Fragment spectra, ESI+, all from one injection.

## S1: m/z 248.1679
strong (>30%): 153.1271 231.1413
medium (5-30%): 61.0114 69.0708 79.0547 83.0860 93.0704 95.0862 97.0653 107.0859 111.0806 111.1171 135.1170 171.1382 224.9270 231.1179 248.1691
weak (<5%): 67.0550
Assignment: Composition C12H26NO2S+; not identified further. Estimated probability 0.98. Retention time: 354 s.
Peak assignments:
61.0114: C2H5S+
67.0550: C5H7+
69.0708: C5H9+
79.0547: C6H7+
83.0860: C6H11+
93.0704: C7H9+
95.0862: C7H11+
97.0653: C6H9O+
107.0859: C8H11+
111.0806: C7H11O+
111.1171: C8H15+
135.1170: C10H15+
153.1271: C10H17O+ (loss of C2H9NOS)
171.1382: C10H19O2+ (loss of C2H7NS)
231.1413: C12H23O2S+ (loss of NH3)
248.1691: C12H26NO2S+ precursor

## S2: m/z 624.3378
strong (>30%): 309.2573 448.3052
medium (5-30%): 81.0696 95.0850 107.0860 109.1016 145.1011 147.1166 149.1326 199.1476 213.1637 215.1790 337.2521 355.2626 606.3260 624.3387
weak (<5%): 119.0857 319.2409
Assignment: Composition C32H50NO11+; not identified further. Likely class: Steroids and steroid derivatives. Estimated probability 0.94. Retention time: 364 s.
Peak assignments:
81.0696: C6H9+
95.0850: C7H11+
107.0860: C8H11+
109.1016: C8H13+
119.0857: C9H11+
145.1011: C11H13+
147.1166: C11H15+
149.1326: C11H17+
213.1637: C16H21+
624.3387: C32H50NO11+ precursor

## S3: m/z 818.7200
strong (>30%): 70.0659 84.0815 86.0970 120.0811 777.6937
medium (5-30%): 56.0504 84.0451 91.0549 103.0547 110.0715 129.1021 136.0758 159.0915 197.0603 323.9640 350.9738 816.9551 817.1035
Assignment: Composition C49H97NNaO6+; not identified further. Another ion of the same compound would help confirm this. Estimated probability 0.96. Retention time: 384 s.
Peak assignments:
56.0504: C3H6N+
70.0659: C4H8N+
84.0451: C4H6NO+
84.0815: C5H10N+
86.0970: C5H12N+
91.0549: C7H7+
103.0547: C8H7+
120.0811: C8H10N+
136.0758: C8H10NO+

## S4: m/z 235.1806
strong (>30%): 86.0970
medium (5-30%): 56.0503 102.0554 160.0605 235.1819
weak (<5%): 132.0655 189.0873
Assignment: Ion C14H23N2O+, likely [M+H]+ of C14H22N2O; structure open. Likely class: Benzene and substituted derivatives. Estimated probability 0.98. Retention time: 342 s.
Peak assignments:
56.0503: C3H6N+
86.0970: C5H12N+
235.1819: C14H23N2O+ precursor

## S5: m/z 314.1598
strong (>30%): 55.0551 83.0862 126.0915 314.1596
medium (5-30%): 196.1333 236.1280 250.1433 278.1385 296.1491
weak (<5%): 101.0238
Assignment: Composition C15H24NO6+; not identified further. Likely class: Carboxylic acids and derivatives. Estimated probability 0.97. Retention time: 343 s.
Peak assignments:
55.0551: C4H7+
83.0862: C6H11+
101.0238: C4H5O3+
126.0915: C7H12NO+
196.1333: C11H18NO2+
236.1280: C13H18NO3+ (loss of C2H6O3)
314.1596: C15H24NO6+ precursor

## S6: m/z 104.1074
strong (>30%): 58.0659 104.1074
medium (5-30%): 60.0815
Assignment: Composition C5H14NO+; not identified further. Estimated probability 1.00. Retention time: 363 s.
Peak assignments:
58.0659: C3H8N+ (loss of C2H6O)
60.0815: C3H10N+ (loss of C2H4O)
104.1074: C5H14NO+ precursor

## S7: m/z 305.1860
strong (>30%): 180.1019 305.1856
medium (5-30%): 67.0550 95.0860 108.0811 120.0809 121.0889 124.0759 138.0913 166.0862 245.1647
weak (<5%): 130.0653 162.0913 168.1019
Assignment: Composition C17H25N2O3+; not identified further. Estimated probability 0.98. Retention time: 337 s.
Peak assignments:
67.0550: C5H7+
95.0860: C7H11+
108.0811: C7H10N+
120.0809: C8H10N+
124.0759: C7H10NO+
130.0653: C9H8N+
138.0913: C8H12NO+
162.0913: C10H12NO+
166.0862: C9H12NO2+
168.1019: C9H14NO2+
180.1019: C10H14NO2+
305.1856: C17H25N2O3+ precursor

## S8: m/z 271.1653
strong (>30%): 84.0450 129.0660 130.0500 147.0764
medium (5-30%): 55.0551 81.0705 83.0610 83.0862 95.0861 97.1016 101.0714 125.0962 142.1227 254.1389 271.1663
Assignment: Ion C13H23N2O4+, likely [M+H]+ of C13H22N2O4; structure open. Likely class: Carboxylic acids and derivatives. Estimated probability 0.90. Retention time: 340 s.
Peak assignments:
55.0551: C4H7+
81.0705: C6H9+
83.0610: C4H7N2+
83.0862: C6H11+
84.0450: C4H6NO+
95.0861: C7H11+
97.1016: C7H13+
101.0714: C4H9N2O+
125.0962: C8H13O+
129.0660: C5H9N2O2+
130.0500: C5H8NO3+
142.1227: C8H16NO+
147.0764: C5H11N2O3+
254.1389: C13H20NO4+ (loss of NH3)
271.1663: C13H23N2O4+ precursor

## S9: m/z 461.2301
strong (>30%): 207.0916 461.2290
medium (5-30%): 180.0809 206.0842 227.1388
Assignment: Composition C25H29N6O3+; not identified further. Estimated probability 0.97. Retention time: 328 s.
Peak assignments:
180.0809: C13H10N+
207.0916: C14H11N2+
461.2290: C25H29N6O3+ precursor

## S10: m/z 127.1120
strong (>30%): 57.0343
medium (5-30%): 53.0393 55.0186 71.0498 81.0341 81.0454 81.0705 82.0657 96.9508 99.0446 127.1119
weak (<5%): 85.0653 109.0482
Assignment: Ion C8H15O+, likely [M+H]+ of C8H14O; structure open. Estimated probability 0.95. Retention time: 352 s.
Possible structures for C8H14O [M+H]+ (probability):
octenal, CCCCCC=CC=O (0.46)
Oct-1-en-3-one, C=CC(=O)CCCCC (0.20)
5-methylhept-1-en-3-one, C=CC(=O)CC(C)CC (0.04)
none of these (0.30)
Peak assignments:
53.0393: C4H5+ (loss of C4H10O)
55.0186: C3H3O+ (loss of C5H12)
57.0343: C3H5O+ (loss of C5H10)
71.0498: C4H7O+ (loss of C4H8)
81.0705: C6H9+ (loss of C2H6O)
85.0653: C5H9O+ (loss of C3H6)
127.1119: C8H15O+ precursor

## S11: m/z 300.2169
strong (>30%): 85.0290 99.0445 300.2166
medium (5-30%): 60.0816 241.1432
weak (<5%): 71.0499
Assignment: Fragments are those of a acylcarnitine. Mass fits CAR 9:1, C16H29NO4, as [M+H]+. Double-bond position and branching are not determined. Retention time: 346 s.
Peak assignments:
60.0816: C3H10N+
71.0499: C4H7O+
85.0290: C4H5O2+
99.0445: C5H7O2+
300.2166: C16H30NO4+ precursor

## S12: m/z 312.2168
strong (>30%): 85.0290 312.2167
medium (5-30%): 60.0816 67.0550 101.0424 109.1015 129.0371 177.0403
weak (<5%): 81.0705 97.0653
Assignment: Fragments are those of a acylcarnitine. Mass fits CAR 10:2, C17H29NO4, as [M+H]+. The chain is known only by its carbons and double bonds. Retention time: 355 s.
Peak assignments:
60.0816: C3H10N+
67.0550: C5H7+
81.0705: C6H9+
85.0290: C4H5O2+
97.0653: C6H9O+
109.1015: C8H13+
312.2167: C17H30NO4+ precursor

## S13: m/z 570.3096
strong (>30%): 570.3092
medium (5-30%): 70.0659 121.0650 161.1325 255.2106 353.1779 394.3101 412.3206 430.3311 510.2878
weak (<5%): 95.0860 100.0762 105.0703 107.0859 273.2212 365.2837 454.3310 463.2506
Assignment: Ion C29H48NO8S+, likely [M+H]+ of C29H47NO8S; structure open. Likely class: Steroids and steroid derivatives. Estimated probability 0.92. Retention time: 347 s.
Peak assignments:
70.0659: C4H8N+
95.0860: C7H11+
100.0762: C5H10NO+
105.0703: C8H9+
107.0859: C8H11+
121.0650: C8H9O+
161.1325: C12H17+
394.3101: C24H42O4+•
454.3310: C26H46O6+•
570.3092: C29H48NO8S+ precursor

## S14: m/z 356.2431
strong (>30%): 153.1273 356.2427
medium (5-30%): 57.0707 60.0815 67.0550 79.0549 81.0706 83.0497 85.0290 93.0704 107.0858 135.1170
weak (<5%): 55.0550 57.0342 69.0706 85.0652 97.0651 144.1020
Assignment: Ion C19H34NO5+, likely [M+H]+ of C19H33NO5; structure open. Estimated probability 0.91. Retention time: 362 s.
Peak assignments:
55.0550: C4H7+
57.0342: C3H5O+
57.0707: C4H9+
60.0815: C3H10N+
67.0550: C5H7+
69.0706: C5H9+
79.0549: C6H7+
81.0706: C6H9+
83.0497: C5H7O+
85.0290: C4H5O2+
85.0652: C5H9O+
93.0704: C7H9+
97.0651: C6H9O+
107.0858: C8H11+
135.1170: C10H15+
144.1020: C7H14NO2+
153.1273: C10H17O+
356.2427: C19H34NO5+ precursor

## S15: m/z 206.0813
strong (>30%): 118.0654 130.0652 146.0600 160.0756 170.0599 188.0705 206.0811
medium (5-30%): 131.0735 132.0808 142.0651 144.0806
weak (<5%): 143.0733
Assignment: Putatively Indolelactic acid (C11H11NO3, [M+H]+): O=C(O)C(O)Cc1c[nH]c2ccccc12. Retention time: 338 s.
Peak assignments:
118.0654: C8H8N+ from *c1c[nH]c2ccccc12
130.0652: C9H8N+ indolylmethyl (quinolinium)
132.0808: C9H10N+ from *Cc1c[nH]c2ccccc12
142.0651: C10H8N+ (loss of CH2O2 + H2O)
144.0806: C10H10N+ (loss of CH2O3)
146.0600: C9H8NO+ (loss of C2H4O2)
160.0756: C10H10NO+ (loss of CH2O2)
170.0599: C11H8NO+ (loss of 2 H2O)
188.0705: C11H10NO2+ (loss of H2O)
206.0811: C11H12NO3+ precursor

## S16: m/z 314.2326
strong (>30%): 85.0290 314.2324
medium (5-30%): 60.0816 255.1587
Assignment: C17H32NO4, seen as [M]+: CAR 10:1. Retention time: 368 s.
Peak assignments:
60.0816: C3H10N+
85.0290: C4H5O2+
314.2324: C17H32NO4+ precursor

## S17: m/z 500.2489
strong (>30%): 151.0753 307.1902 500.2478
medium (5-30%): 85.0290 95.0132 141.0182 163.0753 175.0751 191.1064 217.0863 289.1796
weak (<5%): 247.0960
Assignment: Ion C24H38NO10+, likely [M+NH4]+ of C24H34O10; structure open. Estimated probability 0.95. Retention time: 380 s.
Peak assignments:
85.0290: C4H5O2+
95.0132: C5H3O2+
141.0182: C6H5O4+
151.0753: C9H11O2+
163.0753: C10H11O2+
175.0751: C11H11O2+
191.1064: C12H15O2+
217.0863: C13H13O3+
500.2478: C24H38NO10+ precursor

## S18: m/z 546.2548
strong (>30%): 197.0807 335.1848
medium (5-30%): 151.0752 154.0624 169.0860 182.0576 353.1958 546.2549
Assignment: Ion C25H40NO12+, likely [M+NH4]+ of C25H36O12; structure open. Estimated probability 0.91. Retention time: 362 s.
Peak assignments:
151.0752: C9H11O2+
154.0624: C8H10O3+•
169.0860: C9H13O3+
197.0807: C10H13O4+
546.2549: C25H40NO12+ precursor

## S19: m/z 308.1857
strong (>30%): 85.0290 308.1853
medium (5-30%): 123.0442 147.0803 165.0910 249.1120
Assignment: Composition C17H26NO4+; not identified further. Estimated probability 1.00. Retention time: 337 s.
Peak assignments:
85.0290: C4H5O2+
123.0442: C7H7O2+
147.0803: C10H11O+
165.0910: C10H13O2+
308.1853: C17H26NO4+ precursor

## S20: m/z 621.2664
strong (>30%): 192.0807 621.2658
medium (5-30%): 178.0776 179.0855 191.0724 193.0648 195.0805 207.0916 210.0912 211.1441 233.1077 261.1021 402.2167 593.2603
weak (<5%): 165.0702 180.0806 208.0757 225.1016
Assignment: Ion C31H37N6O8+, likely [M+H]+ of C31H36N6O8; structure open. Estimated probability 0.96. Retention time: 338 s.
Possible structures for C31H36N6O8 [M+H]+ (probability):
CCCCC1=NC2(CCC(O)C2)C(=O)N1Cc1ccc(-c2ccccc2-c2nnn(C3OC(C(=O)O)C(O)C(O)C3O)n2)cc1 (in silico) (0.15)
O=C(O)C1OC(n2nnc(-c3ccccc3-c3ccc(CN4C(=O)C5(CCCC5)N=C4CCCCO)cc3)n2)C(O)C(O)C1O (in silico) (0.03)
none of these (0.82)
Peak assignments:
165.0702: C13H9+
178.0776: C14H10+•
179.0855: C14H11+
180.0806: C13H10N+
192.0807: C14H10N+
193.0648: C14H9O+
195.0805: C14H11O+
207.0916: C14H11N2+
208.0757: C14H10NO+
210.0912: C14H12NO+
211.1441: C11H19N2O2+
233.1077: C16H13N2+
261.1021: C15H11N5+•
621.2658: C31H37N6O8+ precursor

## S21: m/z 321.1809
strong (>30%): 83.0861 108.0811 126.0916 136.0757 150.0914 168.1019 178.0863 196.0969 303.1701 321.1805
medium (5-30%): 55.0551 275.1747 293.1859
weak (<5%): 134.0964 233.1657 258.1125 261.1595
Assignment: Ion C17H25N2O4+, likely [M+H]+ of C17H24N2O4; structure open. Estimated probability 0.91. Retention time: 347 s.
Peak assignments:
55.0551: C4H7+
83.0861: C6H11+
108.0811: C7H10N+
126.0916: C7H12NO+
134.0964: C9H12N+
136.0757: C8H10NO+
150.0914: C9H12NO+
168.1019: C9H14NO2+
178.0863: C10H12NO2+
196.0969: C10H14NO3+
233.1657: C14H21N2O+ (loss of C3H4O3)
258.1125: C15H16NO3+ (loss of C2H9NO)
321.1805: C17H25N2O4+ precursor

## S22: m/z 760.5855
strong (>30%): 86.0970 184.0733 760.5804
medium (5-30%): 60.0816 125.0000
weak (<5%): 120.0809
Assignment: [M+H]+ of PC 34:1, C42H82NO8P (rule-based lipid annotation). Retention time: 344 s.
Peak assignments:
60.0816: C3H10N+
86.0970: C5H12N+
120.0809: C8H10N+
125.0000: C2H6O4P+
184.0733: C5H15NO4P+
760.5804: C42H83NO8P+ precursor

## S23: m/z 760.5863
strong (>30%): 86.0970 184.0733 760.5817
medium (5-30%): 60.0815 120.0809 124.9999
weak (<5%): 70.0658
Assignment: Level 3: PC 34:1 | C42H82NO8P | [M+H]+. Sum composition; the individual chains are not resolved. Retention time: 377 s.
Peak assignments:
60.0815: C3H10N+
70.0658: C4H8N+
86.0970: C5H12N+
120.0809: C8H10N+
124.9999: C2H6O4P+
184.0733: C5H15NO4P+
760.5817: C42H83NO8P+ precursor

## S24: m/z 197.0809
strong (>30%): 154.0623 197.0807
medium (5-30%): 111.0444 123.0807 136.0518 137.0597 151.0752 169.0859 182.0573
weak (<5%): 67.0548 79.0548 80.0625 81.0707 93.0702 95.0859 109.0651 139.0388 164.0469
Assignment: Ion C10H13O4+, likely [M+H]+ of C10H12O4; structure open. Estimated probability 0.96. Retention time: 361 s.
Possible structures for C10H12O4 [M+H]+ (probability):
2,6-dimethoxy-3,5-dimethylcyclohexa-2,5-diene-1,4-dione, COC1=C(C)C(=O)C(C)=C(OC)C1=O (0.07)
Aurantiogliocladin, COC1=C(OC)C(=O)C(C)=C(C)C1=O (0.05)
4,5-dimethoxy-3,6-dimethylcyclohexa-3,5-diene-1,2-dione, COC1=C(C)C(=O)C(=O)C(C)=C1OC (0.04)
none of these (0.84)
Peak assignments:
67.0548: C5H7+
79.0548: C6H7+
81.0707: C6H9+
93.0702: C7H9+
95.0859: C7H11+
109.0651: C7H9O+ (loss of C3H4O3)
111.0444: C6H7O2+ (loss of C4H6O2)
123.0807: C8H11O+ (loss of C2H2O3)
136.0518: C8H8O2+•
137.0597: C8H9O2+ (loss of C2H4O2)
139.0388: C7H7O3+ (loss of C3H6O)
151.0752: C9H11O2+ (loss of CH2O2)
154.0623: C8H10O3+•
169.0859: C9H13O3+ (loss of CO)
182.0573: C9H10O4+•
197.0807: C10H13O4+ precursor

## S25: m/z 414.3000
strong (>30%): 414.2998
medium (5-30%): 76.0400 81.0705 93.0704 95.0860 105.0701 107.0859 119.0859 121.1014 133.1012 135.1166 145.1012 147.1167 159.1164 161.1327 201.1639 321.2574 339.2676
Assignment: [M+H-2H2O]+ of Glycoursodeoxycholic acid (C26H43NO5); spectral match. CC(CCC(=O)NCC(=O)O)C1CCC2C3C(O)CC4CC(O)CCC4(C)C3CCC12C Alternative with the same formula: glycodeoxycholic acid (CC(CCC(=O)NCC(=O)O)C1CCC2C3CCC4CC(O)CCC4(C)C3CC(O)C12C). Retention time: 379 s.
Peak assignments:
76.0400: C2H6NO2+
81.0705: C6H9+
93.0704: C7H9+
95.0860: C7H11+
105.0701: C8H9+
107.0859: C8H11+
119.0859: C9H11+
121.1014: C9H13+
133.1012: C10H13+
135.1166: C10H15+
145.1012: C11H13+
147.1167: C11H15+
161.1327: C12H17+
201.1639: C15H21+
414.2998: C26H40NO3+ precursor

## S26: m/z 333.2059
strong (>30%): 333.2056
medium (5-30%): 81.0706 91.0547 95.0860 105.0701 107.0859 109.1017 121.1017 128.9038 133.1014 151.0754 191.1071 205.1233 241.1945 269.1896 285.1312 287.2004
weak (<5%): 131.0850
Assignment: Ion C20H29O4+, likely [M+H]+ of C20H28O4; structure open. Estimated probability 0.95. Retention time: 376 s.
Possible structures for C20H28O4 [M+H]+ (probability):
pinusolidic acid, C=C1CCC2C(C)(C(=O)O)CCCC2(C)C1CCC1=CCOC1=O (0.05)
C=C1C(=O)C2(O)CCC3C1(CCC1C(C)(C(=O)O)CCCC13C)C2 (0.04)
C=C1C(=O)OC23CCC4C(C)(C(=O)O)CCCC4(C)C2CCC1C3 (0.04)
CC1(C(=O)O)CCCC2(C)C1CCC1(C)C3=C(CCC12)COC3=O (0.03)
none of these (0.84)
Peak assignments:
81.0706: C6H9+
91.0547: C7H7+
95.0860: C7H11+
105.0701: C8H9+
107.0859: C8H11+
109.1017: C8H13+
121.1017: C9H13+
133.1014: C10H13+
151.0754: C9H11O2+
191.1071: C12H15O2+
205.1233: C13H17O2+
333.2056: C20H29O4+ precursor

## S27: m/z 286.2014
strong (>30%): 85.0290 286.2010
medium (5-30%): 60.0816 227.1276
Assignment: Composition C15H28NO4+; not identified further. Likely class: Fatty Acyls. Estimated probability 1.00. Retention time: 336 s.
Peak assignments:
60.0816: C3H10N+
85.0290: C4H5O2+
286.2010: C15H28NO4+ precursor

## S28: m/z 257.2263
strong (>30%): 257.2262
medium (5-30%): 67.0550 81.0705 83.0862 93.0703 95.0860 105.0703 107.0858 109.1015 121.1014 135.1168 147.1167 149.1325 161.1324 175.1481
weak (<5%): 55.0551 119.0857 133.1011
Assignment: Composition C19H29+; not identified further. Likely class: Steroids and steroid derivatives. Estimated probability 1.00. Retention time: 388 s.
Possible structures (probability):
Androstane-3,17-diol, CC12CCC3C(CCC4CC(O)CCC43C)C1CCC2O as [M+H-2H2O]+ (0.17)
CC12CCCC1C1CC=C3CC(O)CCC3(C)C1CC2 as [M+H-H2O]+ (0.09)
CC12CCCC=C1CCC1C2CCC2(C)C(O)CCC12 as [M+H-H2O]+ (0.09)
none of these (0.65)
Peak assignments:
55.0551: C4H7+
67.0550: C5H7+
81.0705: C6H9+
83.0862: C6H11+
93.0703: C7H9+
95.0860: C7H11+
105.0703: C8H9+
107.0858: C8H11+
109.1015: C8H13+
119.0857: C9H11+
121.1014: C9H13+
133.1011: C10H13+
135.1168: C10H15+
147.1167: C11H15+
149.1325: C11H17+
161.1324: C12H17+ (loss of C7H12)
175.1481: C13H19+ (loss of C6H10)
257.2262: C19H29+ precursor

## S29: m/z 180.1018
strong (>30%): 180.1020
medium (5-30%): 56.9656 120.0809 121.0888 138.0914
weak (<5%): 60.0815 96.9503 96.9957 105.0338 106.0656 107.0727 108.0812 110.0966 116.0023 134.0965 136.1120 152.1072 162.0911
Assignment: Composition C10H14NO2+; not identified further. Estimated probability 0.99. Retention time: 341 s.
Peak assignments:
60.0815: C3H10N+
105.0338: C7H5O+ (loss of C3H9NO)
106.0656: C7H8N+ (loss of C3H6O2)
108.0812: C7H10N+ (loss of C3H4O2)
110.0966: C7H12N+ (loss of C3H2O2)
120.0809: C8H10N+ (loss of C2H4O2)
121.0888: C8H11N+•
134.0965: C9H12N+ (loss of CH2O2)
136.1120: C9H14N+ (loss of CO2)
138.0914: C8H12NO+ (loss of C2H2O)
152.1072: C9H14NO+ (loss of CO)
162.0911: C10H12NO+ (loss of H2O)
180.1020: C10H14NO2+ precursor

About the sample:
Organism: Homo sapiens
Study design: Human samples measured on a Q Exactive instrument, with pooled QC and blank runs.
Method: Q Exactive
Data set: data grenoble-08-06-2020-blabla
